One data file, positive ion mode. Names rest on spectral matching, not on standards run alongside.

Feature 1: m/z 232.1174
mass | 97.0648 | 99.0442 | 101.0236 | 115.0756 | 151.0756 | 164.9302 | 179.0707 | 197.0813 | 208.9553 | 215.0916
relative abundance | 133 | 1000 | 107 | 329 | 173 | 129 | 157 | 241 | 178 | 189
assignment | C6H9O+ (C4H9NO4 lost) | C5H7O2+ (C5H11NO3 lost) | C4H5O3+ (C6H13NO2 lost) | C6H11O2+ (C4H7NO3 lost) | C9H11O2+ (CH7NO3 lost) | - | C10H11O3+ (2 H2O + NH3 lost) | C10H13O4+ (H2O + NH3 lost) | - | C10H15O5+ (NH3 lost)
Interpretation: Ion C10H18NO5+, likely [M+NH4]+ of C10H14O5; structure open. tR 1.8 min.
Candidates for C10H14O5 [M+NH4]+, with the chance of each: 5-(2-methyl-5-oxooxolan-2-yl)-4-oxopentanoic acid, CC1(CC(=O)CCC(=O)O)CCC(=O)O1: 21%; O=C1CCC(=O)OC2(O)CCCCC2O1: 12%; CC1OC(=O)CCC(=O)CC(O)C2OC12: 5%; CC(=O)CCC(=O)CC(=O)CCC(=O)O (in silico): 4%; CC12CCCC(CCC(=O)O)(O1)C(=O)O2: 3%; other: 55%

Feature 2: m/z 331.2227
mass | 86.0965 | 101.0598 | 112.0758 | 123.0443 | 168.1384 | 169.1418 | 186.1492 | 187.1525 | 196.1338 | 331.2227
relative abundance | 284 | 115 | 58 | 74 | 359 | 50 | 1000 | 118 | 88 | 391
assignment | C5H12N+ | C5H9O2+ | C6H10NO+ | C7H7O2+ | C10H18NO+ (C6H13NO4 lost) | - | C10H20NO2+ (C6H11NO3 lost) | - | C11H18NO2+ (C5H13NO3 lost) | C16H31N2O5+ (precursor)
Interpretation: Ion C16H31N2O5+, likely [M+H]+ of C16H30N2O5; structure open. Likely class: Carboxylic acids and derivatives. tR 1.9 min.

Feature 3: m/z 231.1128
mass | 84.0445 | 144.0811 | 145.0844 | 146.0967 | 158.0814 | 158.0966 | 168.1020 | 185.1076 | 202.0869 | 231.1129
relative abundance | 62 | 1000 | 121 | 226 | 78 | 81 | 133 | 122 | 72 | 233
assignment | C4H6NO+ (C9H9NO lost) | C10H10N+ (C3H5NO2 lost) | - | C10H12N+ (C3H3NO2 lost) | - | C11H12N+ (C2H3NO2 lost) | - | C12H13N2+ (CH2O2 lost) | C12H12NO2+ (CH3N lost) | C13H15N2O2+ (precursor)
Interpretation: Ion C13H15N2O2+, likely [M+H]+ of C13H14N2O2; structure open. tR 2.0 min.
Candidates for C13H14N2O2 [M+H]+, with the chance of each: CC1(C(=O)O)NCCc2c1[nH]c1ccccc21: 8%; CN1Cc2[nH]c3ccccc3c2CC1C(=O)O: 5%; Tetrahydroharman-3-carboxylic acid, CC1NC(C(=O)O)Cc2c1[nH]c1ccccc21: 5%; other: 82%

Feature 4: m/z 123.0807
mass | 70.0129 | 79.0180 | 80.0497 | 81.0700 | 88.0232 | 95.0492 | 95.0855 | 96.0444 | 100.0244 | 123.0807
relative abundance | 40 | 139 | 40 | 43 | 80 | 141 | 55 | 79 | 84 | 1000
assignment | - | C5H3O+ (C3H8 lost) | - | C6H9+ (C2H2O lost) | - | C6H7O+ (C2H4 lost) | C7H11+ (CO lost) | - | - | C8H11O+ (precursor)
Interpretation: Ion C8H11O+, likely [M+H]+ of C8H10O; structure open. tR 2.1 min.

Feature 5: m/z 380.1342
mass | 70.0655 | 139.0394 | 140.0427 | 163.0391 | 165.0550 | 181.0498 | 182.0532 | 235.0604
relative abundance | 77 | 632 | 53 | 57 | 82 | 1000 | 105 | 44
assignment | - | C7H7O3+ | - | C9H7O3+ | C9H9O3+ | C9H9O4+ (C9H13NO4 lost) | - | C12H11O5+ (C6H11NO3 lost)
Interpretation: Ion C18H22NO8+, likely [M+NH4]+ of C18H18O8; structure open. tR 2.1 min.

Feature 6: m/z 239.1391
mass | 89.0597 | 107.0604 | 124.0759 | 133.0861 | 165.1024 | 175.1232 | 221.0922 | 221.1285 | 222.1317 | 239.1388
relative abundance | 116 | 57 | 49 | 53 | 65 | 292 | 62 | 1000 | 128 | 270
assignment | - | C6H7N2+ (C6H12O3 lost) | C7H10NO+ (C5H9NO2 lost) | - | C9H13N2O+ (C3H6O2 lost) | C11H15N2+ (CH2O2 + H2O lost) | - | C12H17N2O2+ (H2O lost) | - | C12H19N2O3+ (precursor)
Interpretation: Ion C12H19N2O3+, likely [M+H]+ of C12H18N2O3; structure open. tR 2.2 min.

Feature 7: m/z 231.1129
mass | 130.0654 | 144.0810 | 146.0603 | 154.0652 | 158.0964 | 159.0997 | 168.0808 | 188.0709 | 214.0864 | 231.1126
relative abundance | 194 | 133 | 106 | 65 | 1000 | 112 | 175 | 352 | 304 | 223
assignment | C9H8N+ indolylmethyl (quinolinium) | C10H10N+ (C3H5NO2 lost) | C9H8NO+ (C4H7NO lost) | C11H8N+ (C2H7NO2 lost) | C11H12N+ (C2H3NO2 lost) | - | C12H10N+ (CH5NO2 lost) | C11H10NO2+ (C2H5N lost) | C13H12NO2+ (NH3 lost) | C13H15N2O2+ (precursor)
Interpretation: C13H14N2O2, seen as [M+H]+. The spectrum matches Tetrahydroharman-3-carboxylic acid, C1c2c([nH]c3ccccc23)C(C)NC1C(=O)O (MSI level 2). (Alkaloids and derivatives / Harmala alkaloids). tR 2.2 min.

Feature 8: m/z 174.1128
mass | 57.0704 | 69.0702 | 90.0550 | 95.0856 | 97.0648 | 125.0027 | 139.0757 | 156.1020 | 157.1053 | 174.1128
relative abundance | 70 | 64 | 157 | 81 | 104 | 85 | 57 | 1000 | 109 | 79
assignment | C4H9+ (C4H7NO3 lost) | C5H9+ (C3H7NO3 lost) | C3H8NO2+ (C5H8O lost) | C7H11+ (CH5NO3 lost) | C6H9O+ (C2H7NO2 lost) | - | C8H11O2+ (H2O + NH3 lost) | C8H14NO2+ (H2O lost) | - | C8H16NO3+ (precursor)
Interpretation: Ion C8H16NO3+, likely [M+H]+ of C8H15NO3; structure open. tR 2.2 min.
Candidates for C8H15NO3 [M+H]+, with the chance of each: 8-amino-3-oxooctanoic acid, NCCCCCC(=O)CC(=O)O: 10%; other: 90%

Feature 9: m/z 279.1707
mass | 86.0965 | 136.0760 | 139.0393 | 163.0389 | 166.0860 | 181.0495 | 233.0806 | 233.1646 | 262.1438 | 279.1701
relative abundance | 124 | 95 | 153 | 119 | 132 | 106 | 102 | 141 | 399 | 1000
assignment | C5H12N+ (C10H11NO3 lost) | C8H10NO+ (C7H13NO2 lost) | C7H7O3+ (C8H16N2 lost) | C9H7O3+ (C6H16N2 lost) | C9H12NO2+ (C6H11NO lost) | - | - | C14H21N2O+ (CH2O2 lost) | C15H20NO3+ (NH3 lost) | C15H23N2O3+ (precursor)
Interpretation: Tentative composition C15H23N2O3+. tR 2.2 min.

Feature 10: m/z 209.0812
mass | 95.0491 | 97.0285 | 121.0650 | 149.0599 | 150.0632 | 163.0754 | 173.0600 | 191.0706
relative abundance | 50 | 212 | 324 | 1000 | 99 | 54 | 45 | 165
assignment | C6H7O+ (C5H6O3 lost) | C5H5O2+ (C6H8O2 lost) | C8H9O+ (C3H4O3 lost) | C9H9O2+ (C2H4O2 lost) | - | C10H11O2+ (CH2O2 lost) | C11H9O2+ (2 H2O lost) | C11H11O3+ (H2O lost)
Interpretation: Ion formula C11H13O4+; adduct and structure open. tR 2.3 min.

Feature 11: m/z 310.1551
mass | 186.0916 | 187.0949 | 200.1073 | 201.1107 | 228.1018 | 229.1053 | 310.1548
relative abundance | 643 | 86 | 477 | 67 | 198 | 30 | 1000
assignment | C12H12NO+ (C6H8N2O lost) | - | C13H14NO+ (C5H6N2O lost) | - | C14H14NO2+ (C4H6N2 lost) | - | C18H20N3O2+ (precursor)
Interpretation: Ion C18H20N3O2+, likely [M+H]+ of C18H19N3O2; structure open. Likely class: Indoles and derivatives. tR 2.3 min.
Candidates for C18H19N3O2 [M+H]+, with the chance of each: Cc1nccn1CC1CCc2c(c3cccc(O)c3n2C)C1=O: 27%; Cc1nccn1CC1CCc2c(c3ccc(O)cc3n2C)C1=O: 13%; Cc1nccn1CC1CCc2c(c3cc(O)ccc3n2C)C1=O: 10%; other: 50%

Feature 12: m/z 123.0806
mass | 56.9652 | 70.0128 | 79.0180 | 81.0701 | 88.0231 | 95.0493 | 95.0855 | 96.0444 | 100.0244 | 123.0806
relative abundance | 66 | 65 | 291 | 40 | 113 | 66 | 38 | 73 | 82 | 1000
assignment | - | - | C5H3O+ (C3H8 lost) | C6H9+ (C2H2O lost) | - | C6H7O+ (C2H4 lost) | C7H11+ (CO lost) | - | - | C8H11O+ (precursor)
Interpretation: Ion C8H11O+, likely [M+H]+ of C8H10O; structure open. tR 2.4 min.

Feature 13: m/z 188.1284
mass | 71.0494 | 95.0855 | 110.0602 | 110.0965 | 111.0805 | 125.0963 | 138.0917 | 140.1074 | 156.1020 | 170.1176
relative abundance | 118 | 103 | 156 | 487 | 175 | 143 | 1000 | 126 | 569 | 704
assignment | C4H7O+ (C5H11NO2 lost) | C7H11+ (C2H7NO3 lost) | C6H8NO+ (C3H10O2 lost) | C7H12N+ (C2H6O3 lost) | C7H11O+ (C2H7NO2 lost) | C8H13O+ (CH5NO2 lost) | C8H12NO+ (CH6O2 lost) | C8H14NO+ (CH4O2 lost) | C8H14NO2+ (CH4O lost) | C9H16NO2+ (H2O lost)
Interpretation: Ion C9H18NO3+, likely [M+H]+ of C9H17NO3; structure open. tR 2.4 min.

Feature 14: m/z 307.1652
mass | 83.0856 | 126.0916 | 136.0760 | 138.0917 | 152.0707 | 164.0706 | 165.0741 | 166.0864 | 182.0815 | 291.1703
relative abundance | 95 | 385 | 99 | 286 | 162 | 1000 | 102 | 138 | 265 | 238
assignment | C6H11+ | C7H12NO+ (C9H11NO3 lost) | C8H10NO+ (C8H13NO3 lost) | C8H12NO+ (C8H11NO3 lost) | C8H10NO2+ (C8H13NO2 lost) | C9H10NO2+ (C7H13NO2 lost) | - | C9H12NO2+ (C7H11NO2 lost) | C9H12NO3+ (C7H11NO lost) | -
Interpretation: Tentative composition C16H23N2O4+. tR 2.9 min.

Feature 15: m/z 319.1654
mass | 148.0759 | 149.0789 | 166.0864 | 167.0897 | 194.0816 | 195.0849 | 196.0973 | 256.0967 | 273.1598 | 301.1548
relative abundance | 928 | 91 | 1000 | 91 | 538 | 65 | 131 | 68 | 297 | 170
assignment | C9H10NO+ (C8H13NO3 lost) | - | C9H12NO2+ (C8H11NO2 lost) | - | C10H12NO3+ (C7H11NO lost) | - | C10H14NO3+ (C7H9NO lost) | C15H14NO3+ (C2H9NO lost) | C16H21N2O2+ (CH2O2 lost) | C17H21N2O3+ (H2O lost)
Interpretation: Ion C17H23N2O4+, likely [M+H]+ of C17H22N2O4; structure open. tR 3.2 min.

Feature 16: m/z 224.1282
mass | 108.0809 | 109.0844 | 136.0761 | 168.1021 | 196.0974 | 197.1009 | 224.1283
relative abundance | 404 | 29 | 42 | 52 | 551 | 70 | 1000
assignment | C7H10N+ (C5H8O3 lost) | - | C8H10NO+ (C4H8O2 lost) | C9H14NO2+ (C3H4O lost) | C10H14NO3+ (C2H4 lost) | - | C12H18NO3+ (precursor)
Interpretation: Tentative composition C12H18NO3+. tR 3.3 min.

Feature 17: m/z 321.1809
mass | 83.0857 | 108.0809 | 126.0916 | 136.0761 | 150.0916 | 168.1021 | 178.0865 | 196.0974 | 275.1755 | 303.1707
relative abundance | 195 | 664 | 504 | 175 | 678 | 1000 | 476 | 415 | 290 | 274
assignment | C6H11+ | C7H10N+ | C7H12NO+ (C10H13NO3 lost) | C8H10NO+ (C9H15NO3 lost) | C9H12NO+ (C8H13NO3 lost) | C9H14NO2+ (C8H11NO2 lost) | C10H12NO2+ (C7H13NO2 lost) | C10H14NO3+ (C7H11NO lost) | C16H23N2O2+ (CH2O2 lost) | C17H23N2O3+ (H2O lost)
Interpretation: Ion C17H25N2O4+, likely [M+H]+ of C17H24N2O4; structure open. tR 3.4 min.

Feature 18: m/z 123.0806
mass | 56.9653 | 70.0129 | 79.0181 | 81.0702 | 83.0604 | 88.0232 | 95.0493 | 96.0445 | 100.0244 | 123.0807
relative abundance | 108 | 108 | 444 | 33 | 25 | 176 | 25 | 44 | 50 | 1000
assignment | - | - | C5H3O+ (C3H8 lost) | C6H9+ (C2H2O lost) | - | - | C6H7O+ (C2H4 lost) | - | - | C8H11O+ (precursor)
Interpretation: Ion C8H11O+, likely [M+H]+ of C8H10O; structure open. tR 3.4 min.

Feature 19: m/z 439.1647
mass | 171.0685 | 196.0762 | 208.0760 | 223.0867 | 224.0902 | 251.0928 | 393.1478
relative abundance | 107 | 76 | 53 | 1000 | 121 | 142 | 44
assignment | C8H12ClN2+ | C13H10NO+ | C14H10NO+ | C14H11N2O+ | - | C14H11N4O+ (C8H13ClN2O lost) | -
Interpretation: Ion C22H24ClN6O2+, likely [M+H]+ of C22H23ClN6O2; structure open. tR 3.6 min.

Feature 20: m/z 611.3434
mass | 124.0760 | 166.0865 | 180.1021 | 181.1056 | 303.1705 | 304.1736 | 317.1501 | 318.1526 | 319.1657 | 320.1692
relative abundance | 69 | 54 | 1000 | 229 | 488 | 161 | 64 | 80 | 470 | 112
assignment | C7H10NO+ | C9H12NO2+ | C10H14NO2+ | - | C17H23N2O3+ | - | C17H21N2O4+ | - | C17H23N2O4+ | -
Interpretation: Ion formula C33H47N4O7+; adduct and structure open. Likely class: Tetrapyrroles and derivatives. tR 3.6 min.

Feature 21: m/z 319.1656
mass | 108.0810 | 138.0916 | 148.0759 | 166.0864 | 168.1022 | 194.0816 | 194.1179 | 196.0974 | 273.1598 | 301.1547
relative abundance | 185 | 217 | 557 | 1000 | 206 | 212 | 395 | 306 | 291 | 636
assignment | C7H10N+ | C8H12NO+ (C9H11NO3 lost) | C9H10NO+ (C8H13NO3 lost) | C9H12NO2+ (C8H11NO2 lost) | C9H14NO2+ (C8H9NO2 lost) | C10H12NO3+ (C7H11NO lost) | C11H16NO2+ (C6H7NO2 lost) | C10H14NO3+ (C7H9NO lost) | C16H21N2O2+ (CH2O2 lost) | C17H21N2O3+ (H2O lost)
Interpretation: Ion formula C17H23N2O4+; adduct and structure open. tR 3.6 min.

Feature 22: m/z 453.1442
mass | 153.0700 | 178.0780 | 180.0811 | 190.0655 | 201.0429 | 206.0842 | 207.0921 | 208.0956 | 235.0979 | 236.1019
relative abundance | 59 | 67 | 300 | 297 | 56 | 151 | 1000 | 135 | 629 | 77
assignment | C12H9+ | - | C13H10N+ | C14H8N+ | C8H10ClN2O2+ | C14H10N2+• | C14H11N2+ | - | C14H11N4+ | -
Interpretation: Ion formula C22H22ClN6O3+; adduct and structure open. tR 3.8 min.

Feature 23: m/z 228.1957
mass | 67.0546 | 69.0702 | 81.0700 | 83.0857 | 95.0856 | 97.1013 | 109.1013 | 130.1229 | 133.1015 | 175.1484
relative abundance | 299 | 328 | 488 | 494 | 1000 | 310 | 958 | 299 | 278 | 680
assignment | C5H7+ (C8H19NO2 lost) | C5H9+ (C8H17NO2 lost) | C6H9+ (C7H17NO2 lost) | C6H11+ (C7H15NO2 lost) | C7H11+ (C6H15NO2 lost) | C7H13+ (C6H13NO2 lost) | C8H13+ (C5H13NO2 lost) | C7H16NO+ (C6H10O lost) | C10H13+ (C3H13NO2 lost) | C13H19+ (2 H2O + NH3 lost)
Interpretation: Ion formula C13H26NO2+; adduct and structure open. Likely class: Fatty Acyls. tR 4.0 min.

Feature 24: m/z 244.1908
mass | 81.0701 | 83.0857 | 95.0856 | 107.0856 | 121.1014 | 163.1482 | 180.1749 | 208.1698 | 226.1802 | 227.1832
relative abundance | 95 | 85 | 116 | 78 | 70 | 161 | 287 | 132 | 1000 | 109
assignment | C6H9+ (C7H17NO3 lost) | C6H11+ (C7H15NO3 lost) | C7H11+ (C6H15NO3 lost) | C8H11+ (C5H15NO3 lost) | C9H13+ (C4H13NO3 lost) | C12H19+ (CH7NO3 lost) | C12H22N+ (CH2O2 + H2O lost) | C13H22NO+ (2 H2O lost) | C13H24NO2+ (H2O lost) | -
Interpretation: Ion C13H26NO3+, likely [M+H]+ of C13H25NO3; structure open. Likely class: Fatty Acyls. tR 4.0 min.
Candidates for C13H25NO3 [M+H]+, with the chance of each: 13-amino-13-oxotridecanoic acid, NC(=O)CCCCCCCCCCCC(=O)O (in silico): 21%; other: 79%

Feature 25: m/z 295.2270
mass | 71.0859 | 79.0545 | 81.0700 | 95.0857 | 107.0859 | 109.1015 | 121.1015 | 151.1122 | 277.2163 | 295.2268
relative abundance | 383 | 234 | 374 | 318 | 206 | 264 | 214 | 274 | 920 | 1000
assignment | C5H11+ | C6H7+ | C6H9+ | C7H11+ | C8H11+ (C10H20O3 lost) | C8H13+ (C10H18O3 lost) | C9H13+ (C9H18O3 lost) | C10H15O+ (C8H16O2 lost) | C18H29O2+ (H2O lost) | C18H31O3+ (precursor)
Interpretation: Ion formula C18H31O3+; adduct and structure open. tR 4.1 min.

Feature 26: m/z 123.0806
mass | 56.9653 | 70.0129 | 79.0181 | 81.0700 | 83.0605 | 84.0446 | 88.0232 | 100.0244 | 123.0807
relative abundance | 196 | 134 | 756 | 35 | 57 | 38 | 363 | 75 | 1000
assignment | - | - | C5H3O+ (C3H8 lost) | C6H9+ (C2H2O lost) | - | - | - | - | C8H11O+ (precursor)
Interpretation: Ion C8H11O+, likely [M+H]+ of C8H10O; structure open. tR 4.3 min.

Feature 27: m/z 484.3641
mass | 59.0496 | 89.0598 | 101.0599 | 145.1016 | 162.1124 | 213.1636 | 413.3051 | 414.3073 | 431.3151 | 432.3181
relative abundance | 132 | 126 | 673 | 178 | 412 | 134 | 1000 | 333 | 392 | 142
assignment | C3H7O+ | - | C5H9O2+ | C11H13+ | C7H16NO3+ | C16H21+ | C27H41O3+ (H9NO3 lost) | - | C27H43O4+ (2 H2O + NH3 lost) | -
Interpretation: Ion formula C27H50NO6+; adduct and structure open. Likely class: Steroids and steroid derivatives. tR 4.3 min.

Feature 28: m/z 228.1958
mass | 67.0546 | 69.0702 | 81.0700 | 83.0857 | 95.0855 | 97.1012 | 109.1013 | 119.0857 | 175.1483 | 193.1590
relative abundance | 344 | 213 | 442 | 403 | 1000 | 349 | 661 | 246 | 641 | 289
assignment | C5H7+ (C8H19NO2 lost) | C5H9+ (C8H17NO2 lost) | C6H9+ (C7H17NO2 lost) | C6H11+ (C7H15NO2 lost) | C7H11+ (C6H15NO2 lost) | C7H13+ (C6H13NO2 lost) | C8H13+ (C5H13NO2 lost) | C9H11+ (C4H15NO2 lost) | C13H19+ (2 H2O + NH3 lost) | C13H21O+ (H2O + NH3 lost)
Interpretation: Ion formula C13H26NO2+; adduct and structure open. Likely class: Fatty Acyls. tR 4.3 min.

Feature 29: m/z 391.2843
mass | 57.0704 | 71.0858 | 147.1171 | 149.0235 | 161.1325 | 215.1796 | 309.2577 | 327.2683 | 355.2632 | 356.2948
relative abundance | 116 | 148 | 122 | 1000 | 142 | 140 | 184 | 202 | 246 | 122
assignment | C4H9+ | C5H11+ | C11H15+ | C8H5O3+ | C12H17+ | C16H23+ (C8H16O4 lost) | C23H33+ (CH6O4 lost) | C23H35O+ (CH2O2 + H2O lost) | C24H35O2+ (2 H2O lost) | -
Interpretation: Ion formula C24H39O4+; adduct and structure open. Likely class: Steroids and steroid derivatives. tR 4.5 min.

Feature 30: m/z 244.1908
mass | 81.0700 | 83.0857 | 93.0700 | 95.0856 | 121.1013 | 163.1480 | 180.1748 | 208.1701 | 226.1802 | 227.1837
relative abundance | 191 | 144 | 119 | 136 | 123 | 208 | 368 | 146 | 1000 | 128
assignment | C6H9+ (C7H17NO3 lost) | C6H11+ (C7H15NO3 lost) | C7H9+ (C6H17NO3 lost) | C7H11+ (C6H15NO3 lost) | C9H13+ (C4H13NO3 lost) | C12H19+ (CH7NO3 lost) | C12H22N+ (CH2O2 + H2O lost) | C13H22NO+ (2 H2O lost) | C13H24NO2+ (H2O lost) | -
Interpretation: Ion C13H26NO3+, likely [M+H]+ of C13H25NO3; structure open. Likely class: Fatty Acyls. tR 4.5 min.
Candidates for C13H25NO3 [M+H]+, with the chance of each: 13-amino-13-oxotridecanoic acid, NC(=O)CCCCCCCCCCCC(=O)O (in silico): 21%; other: 79%

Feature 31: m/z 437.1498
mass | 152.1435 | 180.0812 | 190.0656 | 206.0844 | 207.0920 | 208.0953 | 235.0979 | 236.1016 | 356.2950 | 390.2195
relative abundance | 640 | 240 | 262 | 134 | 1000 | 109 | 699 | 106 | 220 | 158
assignment | - | C13H10N+ | C14H8N+ | C14H10N2+• | C14H11N2+ | - | C14H11N4+ | - | - | -
Interpretation: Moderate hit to Losartan carboxylic acid, CCCCc1nc(Cl)c(C(=O)O)n1Cc1ccc(-c2ccccc2-c2nn[nH]n2)cc1; C22H21ClN6O2 as [M+H]+. The formula is firmer than the structure. (Benzene and substituted derivatives). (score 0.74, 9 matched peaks). tR 4.5 min.

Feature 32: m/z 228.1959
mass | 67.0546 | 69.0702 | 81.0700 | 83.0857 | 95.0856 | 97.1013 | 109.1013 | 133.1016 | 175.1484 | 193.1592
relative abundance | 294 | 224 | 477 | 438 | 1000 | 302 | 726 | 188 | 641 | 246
assignment | C5H7+ (C8H19NO2 lost) | C5H9+ (C8H17NO2 lost) | C6H9+ (C7H17NO2 lost) | C6H11+ (C7H15NO2 lost) | C7H11+ (C6H15NO2 lost) | C7H13+ (C6H13NO2 lost) | C8H13+ (C5H13NO2 lost) | C10H13+ (C3H13NO2 lost) | C13H19+ (2 H2O + NH3 lost) | C13H21O+ (H2O + NH3 lost)
Interpretation: Ion formula C13H26NO2+; adduct and structure open. Likely class: Fatty Acyls. tR 4.5 min.

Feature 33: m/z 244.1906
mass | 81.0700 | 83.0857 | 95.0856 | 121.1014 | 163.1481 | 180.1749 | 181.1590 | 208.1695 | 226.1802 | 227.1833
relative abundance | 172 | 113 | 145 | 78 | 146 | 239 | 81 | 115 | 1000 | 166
assignment | C6H9+ (C7H17NO3 lost) | C6H11+ (C7H15NO3 lost) | C7H11+ (C6H15NO3 lost) | C9H13+ (C4H13NO3 lost) | C12H19+ (CH7NO3 lost) | C12H22N+ (CH2O2 + H2O lost) | C12H21O+ (CH5NO2 lost) | C13H22NO+ (2 H2O lost) | C13H24NO2+ (H2O lost) | -
Interpretation: Ion C13H26NO3+, likely [M+H]+ of C13H25NO3; structure open. Likely class: Fatty Acyls. tR 4.7 min.
Candidates for C13H25NO3 [M+H]+, with the chance of each: 13-amino-13-oxotridecanoic acid, NC(=O)CCCCCCCCCCCC(=O)O (in silico): 21%; other: 79%

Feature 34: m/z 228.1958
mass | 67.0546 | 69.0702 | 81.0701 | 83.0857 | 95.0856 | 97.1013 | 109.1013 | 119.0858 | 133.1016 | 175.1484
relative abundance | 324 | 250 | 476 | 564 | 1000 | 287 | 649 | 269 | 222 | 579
assignment | C5H7+ (C8H19NO2 lost) | C5H9+ (C8H17NO2 lost) | C6H9+ (C7H17NO2 lost) | C6H11+ (C7H15NO2 lost) | C7H11+ (C6H15NO2 lost) | C7H13+ (C6H13NO2 lost) | C8H13+ (C5H13NO2 lost) | C9H11+ (C4H15NO2 lost) | C10H13+ (C3H13NO2 lost) | C13H19+ (2 H2O + NH3 lost)
Interpretation: Ion formula C13H26NO2+; adduct and structure open. Likely class: Fatty Acyls. tR 4.7 min.

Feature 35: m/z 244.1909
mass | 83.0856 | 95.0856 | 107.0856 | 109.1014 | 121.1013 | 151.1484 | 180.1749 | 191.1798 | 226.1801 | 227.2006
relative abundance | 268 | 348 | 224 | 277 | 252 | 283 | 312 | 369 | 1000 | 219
assignment | C6H11+ (C7H15NO3 lost) | C7H11+ (C6H15NO3 lost) | C8H11+ (C5H15NO3 lost) | C8H13+ (C5H13NO3 lost) | C9H13+ (C4H13NO3 lost) | C11H19+ (C2H7NO3 lost) | C12H22N+ (CH2O2 + H2O lost) | - | C13H24NO2+ (H2O lost) | -
Interpretation: Ion formula C13H26NO3+; adduct and structure open. tR 4.9 min.

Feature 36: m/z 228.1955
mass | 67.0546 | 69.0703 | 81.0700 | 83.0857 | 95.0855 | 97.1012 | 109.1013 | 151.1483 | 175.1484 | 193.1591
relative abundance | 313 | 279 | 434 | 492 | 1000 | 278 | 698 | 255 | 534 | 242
assignment | C5H7+ (C8H19NO2 lost) | C5H9+ (C8H17NO2 lost) | C6H9+ (C7H17NO2 lost) | C6H11+ (C7H15NO2 lost) | C7H11+ (C6H15NO2 lost) | C7H13+ (C6H13NO2 lost) | C8H13+ (C5H13NO2 lost) | C11H19+ (C2H7NO2 lost) | C13H19+ (2 H2O + NH3 lost) | C13H21O+ (H2O + NH3 lost)
Interpretation: Ion formula C13H26NO2+; adduct and structure open. Likely class: Fatty Acyls. tR 4.9 min.

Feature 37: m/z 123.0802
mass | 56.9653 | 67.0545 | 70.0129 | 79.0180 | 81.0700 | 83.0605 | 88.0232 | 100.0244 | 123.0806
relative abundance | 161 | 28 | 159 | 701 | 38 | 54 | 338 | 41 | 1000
assignment | - | C5H7+ (C3H4O lost) | - | C5H3O+ (C3H8 lost) | C6H9+ (C2H2O lost) | - | - | - | C8H11O+ (precursor)
Interpretation: Ion C8H11O+, likely [M+H]+ of C8H10O; structure open. tR 4.9 min.

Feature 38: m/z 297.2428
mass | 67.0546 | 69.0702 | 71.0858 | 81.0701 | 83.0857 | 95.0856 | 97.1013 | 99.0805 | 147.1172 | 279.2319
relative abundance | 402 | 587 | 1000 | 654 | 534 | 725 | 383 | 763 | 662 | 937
assignment | C5H7+ | C5H9+ | C5H11+ | C6H9+ | C6H11+ | C7H11+ | C7H13+ | C6H11O+ (C12H22O2 lost) | C11H15+ (C7H18O3 lost) | C18H31O2+ (H2O lost)
Interpretation: Ion formula C18H33O3+; adduct and structure open. tR 5.0 min.
